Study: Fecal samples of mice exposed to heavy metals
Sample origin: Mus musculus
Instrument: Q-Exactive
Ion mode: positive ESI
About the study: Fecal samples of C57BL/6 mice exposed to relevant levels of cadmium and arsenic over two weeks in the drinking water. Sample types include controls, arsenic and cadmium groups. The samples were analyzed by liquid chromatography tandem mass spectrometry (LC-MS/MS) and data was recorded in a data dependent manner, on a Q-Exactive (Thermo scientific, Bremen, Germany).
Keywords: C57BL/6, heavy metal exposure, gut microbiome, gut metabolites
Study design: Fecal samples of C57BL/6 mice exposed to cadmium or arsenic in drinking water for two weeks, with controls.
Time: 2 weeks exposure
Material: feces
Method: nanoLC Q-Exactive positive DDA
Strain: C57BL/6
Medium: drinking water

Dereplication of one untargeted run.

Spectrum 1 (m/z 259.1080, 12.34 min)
68.0504 7 C4H6N+
72.0453 9 C3H6NO+
81.0707 6 C6H9+
84.0452 8 C4H6NO+
93.0706 8 C7H9+
95.0862 7 C7H11+
97.0655 5 C6H9O+
107.0861 7 C8H11+
109.0653 5 C7H9O+
111.0446 6 C6H7O2+
113.0603 9 C6H9O2+
118.0656 5 C8H8N+
121.1017 8
123.0808 8 C8H11O+
129.0550 5 C6H9O3+
130.0507 29 C5H8NO3+
130.0655 68 C9H8N+
133.1015 5 C10H13+
144.0449 8 C9H6NO+
144.0813 21 C10H10N+
146.0605 50 C9H8NO+
159.0921 9 C10H11N2+
159.1176 5 C12H15+
168.0815 7 C12H10N+
169.0757 7
170.0604 6 C11H8NO+
177.1278 8
186.0920 13 C12H12NO+
188.0712 100 C11H10NO2+
195.1387 6
205.1237 7
215.0822 17 C12H11N2O2+
223.1331 7
241.0616 37
241.0974 5 C14H13N2O2+
259.1084 6 C14H15N2O3+ (precursor)
Call: Ion C14H15N2O3+, likely [M+H]+ of C14H14N2O3; structure open.

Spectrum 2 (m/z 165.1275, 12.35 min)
55.0551 2
57.0345 3 C3H5O+
67.0552 13 C5H7+
69.0708 3 C5H9+
79.0551 11 C6H7+
81.0707 26 C6H9+
83.0499 4 C5H7O+
91.0550 19 C7H7+
93.0707 18 C7H9+
95.0499 6 C6H7O+
95.0863 11 C7H11+
97.0655 10 C6H9O+
105.0706 27 C8H9+
107.0498 2
107.0862 18 C8H11+
109.0654 13 C7H9O+
109.1018 21 C8H13+
119.0501 5
119.0861 45 C9H11+
120.0450 3
120.0814 14
121.0657 2
121.1017 29 C9H13+
123.0446 21
123.0810 18 C8H11O+
123.1175 7 C9H15+
129.0704 2
133.0289 11
137.0604 10
137.0966 22 C9H13O+
147.0446 22
147.0810 17
147.1173 66 C11H15+
148.0387 2
148.1204 2
165.1279 100 C11H17O+ (precursor)
Call: Formula only (level 4): ion C11H17O+; adduct uncertain.

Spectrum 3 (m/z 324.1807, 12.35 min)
81.0707 12 C6H9+
86.0972 45 C5H12N+
91.0550 13 C7H7+
93.0706 41 C7H9+
95.0499 16 C6H7O+
95.0863 46 C7H11+
105.0705 20 C8H9+
107.0862 17 C8H11+
109.0654 11 C7H9O+
111.0810 10 C7H11O+
112.0763 100 C6H10NO+
119.0862 14 C9H11+
121.0654 18 C8H9O+
121.1018 34 C9H13+
124.0762 15 C7H10NO+
131.0860 15 C10H11+
132.1024 27 C6H14NO2+
133.1017 52 C10H13+
147.1173 22 C11H15+
149.0966 23 C10H13O+
151.0759 9 C9H11O2+
151.1122 13 C10H15O+
161.1330 22 C12H17+
164.0709 9 C9H10NO2+
164.1075 9 C10H14NO+
173.1330 7 C13H17+
175.1124 21 C12H15O+
189.1281 24 C13H17O+
193.1230 10 C12H17O2+
203.1438 16 C14H19O+
213.1282 10 C15H17O+
231.1387 25 C15H19O2+
232.1702 23 C15H22NO+
260.1653 43 C16H22NO2+
278.1765 26 C16H24NO3+
306.1721 8 C17H24NO4+
Call: Ion C17H26NO5+, likely [M+H]+ of C17H25NO5; structure open.

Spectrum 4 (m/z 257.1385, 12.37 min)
67.0551 25 C5H7+
81.0707 32 C6H9+
83.0499 78 C5H7O+
85.0292 85 C4H5O2+
93.0706 48 C7H9+
95.0499 24 C6H7O+
95.0863 99 C7H11+
97.0655 88 C6H9O+
99.0448 29 C5H7O2+
101.0604 41 C5H9O2+
107.0862 33 C8H11+
109.0654 35 C7H9O+
109.1017 41 C8H13+
111.0446 45 C6H7O2+
111.0811 63 C7H11O+
113.0603 51 C6H9O2+
119.0861 40 C9H11+
121.0653 100 C8H9O+
121.1017 32 C9H13+
123.0810 48 C8H11O+
133.1017 50 C10H13+
135.0809 26 C9H11O+
137.0966 75 C9H13O+
139.0757 43 C8H11O2+
147.1173 27 C11H15+
151.1122 38 C10H15O+
161.0964 35 C11H13O+
165.0915 29 C10H13O2+
175.1123 44 C12H15O+
179.1074 95 C11H15O2+
193.1230 71 C12H17O2+
195.1387 28 C12H19O2+
203.1074 25 C13H15O2+
211.1095 36
221.1181 49 C13H17O3+
221.1532 27
Call: Ion formula C13H21O5+; adduct and structure open.

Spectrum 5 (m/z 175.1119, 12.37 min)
55.0187 2 C3H3O+
55.0552 4 C4H7+
67.0552 6 C5H7+
69.0342 2 C4H5O+
69.0708 13 C5H9+
79.0551 2 C6H7+
81.0707 5 C6H9+
83.0864 12 C6H11+
91.0550 13 C7H7+
93.0705 5 C7H9+
95.0862 3 C7H11+
97.0288 2
97.0656 7 C6H9O+
97.1020 4
101.0602 2
105.0706 9 C8H9+
109.1017 3 C8H13+
111.0447 3
111.0811 7 C7H11O+
111.1174 4
113.0968 4
115.0760 5
119.0860 16 C9H11+
121.1016 2 C9H13+
129.0704 13 C10H9+
131.0860 14 C10H11+
133.0657 3 C9H9O+
133.1018 12 C10H13+
139.1125 5
141.0910 4
147.0644 4
147.0812 6 C10H11O+
147.1175 10 C11H15+
157.0648 2
157.1016 31 C12H13+
175.1122 100 C12H15O+ (precursor)
Call: Ion formula C12H15O+; adduct and structure open.
